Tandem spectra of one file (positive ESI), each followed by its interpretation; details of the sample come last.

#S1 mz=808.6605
282.279 | 4 (C18H36NO+); 264.268 | 59 (C18H34N+); 252.268 | 5 (C17H34N+); 186.078 | 9; 185.077 | 15; 184.073 | 100
ID: Fragments are those of a hexosylceramide. Mass fits HexCer 18:1;O2/24:2, C48H89NO8, as [M+H]+. RT = 3513 s

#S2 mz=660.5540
361.272 | 12 (C23H37O3+); 339.289 | 100 (C21H39O3+); 287.236 | 9 (C20H31O+); 269.226 | 17 (C20H29+); 203.179 | 22 (C15H23+); 133.101 | 10 (C10H13+); 121.101 | 11 (C9H13+); 119.085 | 14 (C9H11+); 109.101 | 8 (C8H13+); 95.085 | 14 (C7H11+)
ID: Tentative composition C41H74NO5+. RT = 3520 s

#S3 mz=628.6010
610.590 | 3; 282.279 | 18 (C18H36NO+); 280.263 | 20 (C18H34NO+); 264.268 | 96 (C18H34N+); 262.253 | 100 (C18H32N+); 252.268 | 12 (C17H34N+); 250.253 | 11 (C17H32N+); 121.101 | 3; 109.101 | 3; 95.085 | 6 (C7H11+)
ID: ceramide; Cer 42:3;O2; C42H79NO3; [M+H-H2O]+. RT = 3522 s

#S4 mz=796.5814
737.544 | 17 (C43H78O7P+ loss of C2H5NO); 655.564 | 100 (C43H75O4+ loss of C2H8NO4P); 369.335 | 43 (C23H45O3+); 266.274 | 15; 265.271 | 51; 264.268 | 59 (C18H34N+); 184.073 | 18 (C5H15NO4P+); 146.981 | 21; 109.101 | 14 (C8H13+); 95.085 | 19 (C7H11+)
ID: The ion is C45H83NO8P+. RT = 3524 s

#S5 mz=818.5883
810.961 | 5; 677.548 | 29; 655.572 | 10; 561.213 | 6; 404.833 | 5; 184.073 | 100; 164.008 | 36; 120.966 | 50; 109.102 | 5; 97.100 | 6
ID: No confident match or formula. RT = 3542 s

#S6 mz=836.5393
695.452 | 14 (C38H66NO8P+•); 653.605 | 17; 651.533 | 100; 341.305 | 28 (C21H41O3+); 184.073 | 78; 131.085 | 14 (C10H11+); 109.101 | 11 (C8H13+); 95.085 | 15 (C7H11+); 93.070 | 11 (C7H9+); 91.054 | 12 (C7H7+)
ID: Lipid: PS 40:6 (C46H78NO10P, [M+H]+). Only the total of carbons and double bonds is known. RT = 3575 s

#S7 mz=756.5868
390.276 | 19 (C20H41NO4P+); 367.320 | 100 (C23H43O3+); 293.284 | 7 (C20H37O+); 292.300 | 31 (C20H38N+); 135.117 | 12 (C10H15+); 123.117 | 8 (C9H15+); 121.101 | 11 (C9H13+); 109.101 | 15 (C8H13+); 97.101 | 16 (C7H13+); 95.086 | 21 (C7H11+)
ID: The ion is C43H83NO7P+. Class: Glycerophospholipids. RT = 3580 s

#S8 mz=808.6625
626.586 | 8 (C42H76NO2+ loss of C6H14O6); 283.283 | 7; 282.279 | 10 (C18H36NO+); 266.274 | 4; 265.272 | 65; 264.269 | 100 (C18H34N+); 253.272 | 13; 252.269 | 22 (C17H34N+); 184.073 | 9; 146.982 | 4
ID: Level 3: HexCer 18:1;O2/24:2 | C48H89NO8 | [M+H]+. RT = 3599 s

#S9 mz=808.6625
630.618 | 5 (C42H80NO2+ loss of C6H10O6); 628.603 | 12 (C42H78NO2+ loss of C6H12O6); 616.603 | 3; 282.279 | 10 (C18H36NO+); 264.269 | 100 (C18H34N+); 252.269 | 19 (C17H34N+)
ID: Fragments are those of a hexosylceramide. Mass fits HexCer 18:1;O2/24:2, C48H89NO8, as [M+H]+. Double-bond positions are not determined. RT = 3600 s

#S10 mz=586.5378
567.454 | 6; 551.504 | 19 (C35H67O4+ loss of H2O + NH3); 425.367 | 5; 425.345 | 5; 313.273 | 100 (C19H37O3+); 225.150 | 5; 185.776 | 6; 178.872 | 5; 150.109 | 5
ID: Fragments are those of a diacylglycerol. Mass fits DG 16:0_16:0, C35H68O5, as [M+NH4]+. The spectrum gives chain length, not branching or attachment site. RT = 3635 s

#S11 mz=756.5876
392.292 | 18 (C20H43NO4P+); 390.276 | 6 (C20H41NO4P+); 369.336 | 13 (C23H45O3+); 367.320 | 33 (C23H43O3+); 365.305 | 100 (C23H41O3+); 337.273 | 4 (C21H37O3+); 294.315 | 7 (C20H40N+); 109.101 | 5 (C8H13+); 97.101 | 4; 95.086 | 7 (C7H11+)
ID: C43H83NO7P+; most likely C43H82NO7P as [M+H]+. No structure assigned. Class: Glycerophospholipids. RT = 3638 s

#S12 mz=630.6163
630.617 | 5 (C42H80NO2+ (precursor)); 282.279 | 23 (C18H36NO+); 264.268 | 100 (C18H34N+); 252.268 | 12 (C17H34N+)
ID: The ion is C42H80NO2+. RT = 3646 s

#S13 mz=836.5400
653.601 | 26; 651.534 | 100; 341.304 | 33 (C21H41O3+); 184.073 | 67; 131.085 | 14 (C10H11+); 119.085 | 14 (C9H11+); 109.101 | 17 (C8H13+); 107.086 | 13 (C8H11+); 95.085 | 23 (C7H11+); 91.054 | 15 (C7H7+)
ID: [M+H]+ of PS 40:6, C46H78NO10P (rule-based lipid annotation). RT = 3647 s

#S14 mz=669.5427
669.544 | 91 (C43H73O5+ (precursor)); 385.273 | 11 (C25H37O3+); 341.304 | 70 (C21H41O3+); 311.237 | 100 (C22H31O+); 293.226 | 48 (C22H29+); 283.242 | 12 (C21H31+); 269.226 | 21 (C20H29+); 227.179 | 15 (C17H23+); 213.164 | 14 (C16H21+); 95.086 | 10 (C7H11+)
ID: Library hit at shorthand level: DG 18:0_22:6 | C43H72O5 | [M+H]+. RT = 3647 s

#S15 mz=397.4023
397.404 | 100 (C26H53O2+ (precursor)); 149.132 | 32 (C11H17+); 139.111 | 29 (C9H15O+); 135.117 | 39 (C10H15+); 125.096 | 26 (C8H13O+); 121.101 | 31 (C9H13+); 117.091 | 32 (C6H13O2+); 103.075 | 74 (C5H11O2+); 97.101 | 42 (C7H13+); 95.086 | 37 (C7H11+)
ID: Tentative composition C26H53O2+. RT = 3656 s

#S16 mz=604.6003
604.602 | 4 (C40H78NO2+ (precursor)); 282.279 | 22 (C18H36NO+); 264.268 | 100 (C18H34N+); 252.268 | 13 (C17H34N+)
ID: Head-group and chain ions give ceramide: Cer 18:1;O2/22:0, C40H79NO3, [M+H-H2O]+. Double-bond positions are not determined. RT = 3657 s

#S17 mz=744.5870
367.320 | 95 (C23H43O3+); 353.304 | 100 (C22H41O3+); 339.289 | 53 (C21H39O3+); 294.315 | 37 (C20H40N+); 280.299 | 32 (C19H38N+); 135.117 | 31 (C10H15+); 121.101 | 33 (C9H13+); 109.101 | 34 (C8H13+); 97.101 | 39 (C7H13+); 95.085 | 50 (C7H11+)
ID: C42H83NO7P+; most likely C42H82NO7P as [M+H]+. No structure assigned. Class: Glycerophospholipids. RT = 3670 s

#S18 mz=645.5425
645.541 | 10 (C41H73O5+ (precursor)); 361.273 | 16 (C23H37O3+); 341.304 | 64 (C21H41O3+); 287.237 | 100 (C20H31O+); 269.226 | 50 (C20H29+); 259.242 | 20 (C19H31+); 203.179 | 40 (C15H23+); 189.163 | 26 (C14H21+); 175.148 | 15 (C13H19+); 133.101 | 10 (C10H13+)
ID: C41H73O5+; most likely C41H72O5 as [M+H]+. No structure assigned. RT = 3679 s

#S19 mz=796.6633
618.618 | 5 (C41H80NO2+ loss of C6H10O6); 616.603 | 12 (C41H78NO2+ loss of C6H12O6); 282.279 | 9 (C18H36NO+); 278.284 | 7 (C19H36N+); 264.268 | 100 (C18H34N+); 252.268 | 20 (C17H34N+)
ID: Lipid: HexCer 18:1;O2/23:1 (C47H89NO8, [M+H]+). Double-bond positions are not determined. RT = 3681 s

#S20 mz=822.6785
644.633 | 6 (C43H82NO2+ loss of C6H10O6); 642.618 | 12 (C43H80NO2+ loss of C6H12O6); 630.617 | 3; 282.279 | 10 (C18H36NO+); 278.284 | 8 (C19H36N+); 266.284 | 4; 264.268 | 100 (C18H34N+); 252.268 | 18 (C17H34N+)
ID: Level 3: HexCer 18:1;O2/25:2 | C49H91NO8 | [M+H]+. RT = 3687 s

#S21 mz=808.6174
417.336 | 100 (C27H45O3+); 392.292 | 22 (C20H43NO4P+); 294.315 | 14 (C20H40N+); 262.253 | 25 (C18H32N+); 184.073 | 8 (C5H15NO4P+); 121.101 | 8 (C9H13+); 109.101 | 4 (C8H13+); 107.085 | 5 (C8H11+); 95.085 | 8 (C7H11+); 93.070 | 6 (C7H9+)
ID: The ion is C47H87NO7P+. RT = 3698 s

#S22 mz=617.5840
307.299 | 100 (C21H39O+); 135.117 | 25 (C10H15+); 123.117 | 18 (C9H15+); 121.101 | 28 (C9H13+); 109.101 | 28 (C8H13+); 107.085 | 14 (C8H11+); 97.101 | 21 (C7H13+); 97.065 | 21 (C6H9O+); 95.085 | 43 (C7H11+); 93.070 | 17 (C7H9+)
ID: C41H77O3+ fits the precursor and fragments; [M+H]+ of C41H76O3. Structure not assigned. RT = 3737 s

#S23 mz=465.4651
465.466 | 100 (C31H61O2+ (precursor)); 411.419 | 54 (C27H55O2+ loss of C4H6); 139.111 | 4 (C9H15O+); 137.132 | 4 (C10H17+); 135.117 | 4 (C10H15+); 123.117 | 8 (C9H15+); 111.117 | 7 (C8H15+); 109.101 | 12 (C8H13+); 97.101 | 13 (C7H13+); 95.085 | 17 (C7H11+)
ID: Formula only (level 4): ion C31H61O2+; adduct uncertain. RT = 3745 s

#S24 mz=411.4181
411.419 | 100 (C27H55O2+ (precursor)); 149.132 | 36 (C11H17+); 139.112 | 37 (C9H15O+); 135.117 | 42 (C10H15+); 125.096 | 31 (C8H13O+); 121.101 | 33 (C9H13+); 117.091 | 33 (C6H13O2+); 103.075 | 84 (C5H11O2+); 97.101 | 54 (C7H13+); 95.086 | 39 (C7H11+)
ID: C27H55O2+; most likely C27H54O2 as [M+H]+. No structure assigned. Class: Fatty Acyls. RT = 3746 s.
Chance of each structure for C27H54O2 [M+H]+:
Methyl hexacosanoate, CCCCCCCCCCCCCCCCCCCCCCCCCC(=O)OC: 33%
3-methylbutyl docosanoate, CCCCCCCCCCCCCCCCCCCCCC(=O)OCCC(C)C: 3%
none of these: 64%

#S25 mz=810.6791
648.628 | 4 (C42H82NO3+ loss of C6H10O5); 632.633 | 7 (C42H82NO2+ loss of C6H10O6); 630.617 | 17 (C42H80NO2+ loss of C6H12O6); 618.618 | 4; 292.300 | 33 (C20H38N+); 282.279 | 9 (C18H36NO+); 280.299 | 6 (C19H38N+); 264.268 | 100 (C18H34N+); 252.268 | 20 (C17H34N+); 184.073 | 8
ID: Level 3: HexCer 42:2;O2 | C48H91NO8 | [M+H]+. Sum composition; the individual chains are not resolved. RT = 3749 s

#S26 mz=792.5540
651.532 | 35; 630.617 | 17; 341.304 | 5 (C21H41O3+); 282.278 | 5 (C18H36NO+); 264.268 | 100 (C18H34N+); 252.268 | 8 (C17H34N+); 185.077 | 8; 184.073 | 45 (C5H15NO4P+); 109.101 | 4 (C8H13+); 95.085 | 6 (C7H11+)
ID: The ion is C45H79NO8P+. Class: Glycerophospholipids. RT = 3775 s

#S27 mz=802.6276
759.528 | 3; 661.613 | 21 (C43H81O4+ loss of C2H8NO4P); 184.073 | 100 (C5H15NO4P+); 167.979 | 4
ID: The ion is C45H89NO8P+. RT = 3776 s

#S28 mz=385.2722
145.101 | 51 (C11H13+); 133.101 | 51 (C10H13+); 131.085 | 75 (C10H11+); 119.085 | 79 (C9H11+); 117.070 | 55 (C9H9+); 107.085 | 55 (C8H11+); 105.070 | 89 (C8H9+); 95.085 | 74 (C7H11+); 93.070 | 99 (C7H9+); 91.054 | 100 (C7H7+)
ID: The ion is C25H37O3+. RT = 3778 s

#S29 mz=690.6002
389.304 | 56 (C25H41O3+); 341.304 | 100 (C21H41O3+); 315.268 | 32 (C22H35O+); 297.257 | 13 (C22H33+); 203.178 | 11 (C15H23+); 135.117 | 12 (C10H15+); 121.101 | 12 (C9H13+); 109.101 | 22 (C8H13+); 97.101 | 15 (C7H13+); 95.086 | 28 (C7H11+)
ID: diacylglycerol; DG 18:0_22:4; C43H76O5; [M+NH4]+. RT = 3782 s

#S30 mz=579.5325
579.534 | 100 (C37H71O4+ (precursor)); 267.268 | 10 (C18H35O+); 239.237 | 17 (C16H31O+); 151.148 | 6 (C11H19+); 137.132 | 16 (C10H17+); 123.117 | 34 (C9H15+); 111.117 | 15 (C8H15+); 109.101 | 56 (C8H13+); 97.101 | 30 (C7H13+); 95.086 | 76 (C7H11+)
ID: The ion is C37H71O4+. RT = 3787 s

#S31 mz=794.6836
616.639 | 4; 282.279 | 13 (C18H36NO+); 265.272 | 12; 264.269 | 100 (C18H34N+); 252.269 | 13 (C17H34N+)
ID: C48H92NO7+; most likely C48H93NO8 as [M+H-H2O]+. No structure assigned. RT = 3789 s

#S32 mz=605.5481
605.550 | 100 (C39H73O4+ (precursor)); 265.252 | 18 (C18H33O+); 149.132 | 10 (C11H17+); 135.117 | 19 (C10H15+); 123.117 | 18 (C9H15+); 121.101 | 17 (C9H13+); 111.117 | 13 (C8H15+); 109.101 | 35 (C8H13+); 97.101 | 28 (C7H13+); 95.086 | 50 (C7H11+)
ID: C39H73O4+; most likely C39H74O5 as [M+H-H2O]+. No structure assigned. RT = 3800 s

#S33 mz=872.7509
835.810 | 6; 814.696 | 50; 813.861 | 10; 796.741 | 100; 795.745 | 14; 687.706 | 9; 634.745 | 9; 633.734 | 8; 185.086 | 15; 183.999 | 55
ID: No annotation. RT = 3807 s

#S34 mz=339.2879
339.289 | 100 (C21H39O3+ (precursor)); 265.252 | 7 (C18H33O+ loss of C3H6O2); 247.242 | 5 (C18H31+ loss of C3H8O3); 149.132 | 8 (C11H17+ loss of C10H22O3); 135.117 | 14 (C10H15+); 121.101 | 13 (C9H13+); 111.117 | 5 (C8H15+); 109.101 | 10 (C8H13+); 97.101 | 12 (C7H13+); 95.085 | 16 (C7H11+)
ID: The ion is C21H39O3+. RT = 3810 s

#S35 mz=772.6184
674.517 | 13; 409.367 | 9 (C26H49O3+); 395.351 | 20 (C25H47O3+); 390.276 | 13 (C20H41NO4P+); 383.351 | 100 (C24H47O3+); 381.336 | 30 (C24H45O3+); 367.320 | 21 (C23H43O3+); 339.288 | 19 (C21H39O3+); 292.301 | 8 (C20H38N+); 184.073 | 39 (C5H15NO4P+)
ID: The ion is C44H87NO7P+. Class: Glycerophospholipids. RT = 3813 s

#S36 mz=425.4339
425.435 | 100 (C28H57O2+ (precursor)); 153.127 | 33 (C10H17O+); 149.132 | 38 (C11H17+); 139.111 | 42 (C9H15O+); 135.117 | 46 (C10H15+); 121.101 | 38 (C9H13+); 117.091 | 39 (C6H13O2+); 103.075 | 78 (C5H11O2+); 97.101 | 58 (C7H13+); 95.086 | 40 (C7H11+)
ID: The ion is C28H57O2+. RT = 3820 s

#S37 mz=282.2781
282.279 | 100 (C18H36NO+ (precursor)); 265.252 | 21 (C18H33O+ loss of NH3); 247.242 | 30 (C18H31+ loss of H2O + NH3); 149.132 | 16 (C11H17+ loss of C7H19NO); 135.117 | 20 (C10H15+ loss of C8H21NO); 121.101 | 14 (C9H13+ loss of C9H23NO); 114.091 | 18 (C6H12NO+ loss of C12H24); 111.117 | 17 (C8H15+ loss of C10H21NO); 97.101 | 26 (C7H13+ loss of C11H23NO); 95.086 | 17 (C7H11+ loss of C11H25NO)
ID: The ion is C18H36NO+. RT = 3825 s

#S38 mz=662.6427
662.651 | 4 (C43H84NO3+ (precursor)); 644.634 | 7 (C43H82NO2+ loss of H2O); 282.279 | 23 (C18H36NO+); 278.284 | 4; 264.268 | 100 (C18H34N+); 252.268 | 27 (C17H34N+); 121.101 | 3; 95.086 | 3
ID: Level 3: Cer 18:1;O2/25:1 | C43H83NO3 | [M+H]+. Double-bond positions are not determined. RT = 3827 s

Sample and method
Organism: Mus musculus
Acquired on: LTQ Orbitrap Velos
Study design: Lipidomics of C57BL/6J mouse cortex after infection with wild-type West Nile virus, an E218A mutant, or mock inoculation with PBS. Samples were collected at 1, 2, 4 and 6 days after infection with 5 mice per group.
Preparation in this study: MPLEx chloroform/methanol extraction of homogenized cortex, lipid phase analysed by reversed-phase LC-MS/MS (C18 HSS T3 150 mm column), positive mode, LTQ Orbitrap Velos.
This injection: method: LC-MS/MS lipidomics, positive mode, C18 150 mm; time: 6 days; extract: MPLEx chloroform/methanol, lipid phase; treatment: West Nile virus E218A mutant; strain: C57BL/6J; material: brain cortex
Project: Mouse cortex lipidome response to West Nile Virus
Keywords: omics, lipidomics, WNV
MassIVE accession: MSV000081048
